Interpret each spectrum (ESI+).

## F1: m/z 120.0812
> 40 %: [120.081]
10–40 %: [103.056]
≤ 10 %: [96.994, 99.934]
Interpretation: Composition C8H10N+; not identified further. Possibly formed in the source. Estimated probability 0.98. It comes off at 0.8 min.
Peak formulas, by exact mass: 103.056 C8H7+ (loss of NH3); 120.081 C8H10N+ (precursor)

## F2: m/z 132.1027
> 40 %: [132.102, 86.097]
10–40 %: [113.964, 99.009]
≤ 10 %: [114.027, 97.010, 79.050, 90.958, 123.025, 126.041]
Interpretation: Likely formula C6H13NO2 ([M+H]+, ion C6H14NO2+). Class: Carboxylic acids and derivatives. Estimated probability 0.96. It comes off at 6.9 min.
Candidates for C6H13NO2 [M+H]+, with the chance of each: Leucine, CC(C)CC(N)C(=O)O (0.33); Isoleucine, CCC(C)C(N)C(=O)O (0.04); not listed (0.63)
Peak formulas, by exact mass: 86.097 C5H12N+ (loss of CH2O2); 132.102 C6H14NO2+ (precursor)

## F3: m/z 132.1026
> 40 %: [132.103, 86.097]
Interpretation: Likely formula C6H13NO2 ([M+H]+, ion C6H14NO2+). Class: Carboxylic acids and derivatives. Estimated probability 0.99. It comes off at 0.3 min.
Candidates for C6H13NO2 [M+H]+, with the chance of each: 2-(propylamino)propanoic acid, CCCNC(C)C(=O)O (0.10); Leucine, CC(C)CC(N)C(=O)O (0.09); not listed (0.81)
Peak formulas, by exact mass: 86.097 C5H12N+ (loss of CH2O2); 132.103 C6H14NO2+ (precursor)

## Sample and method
Source: Mus musculus
MS platform: maXis
Material: placenta
Study: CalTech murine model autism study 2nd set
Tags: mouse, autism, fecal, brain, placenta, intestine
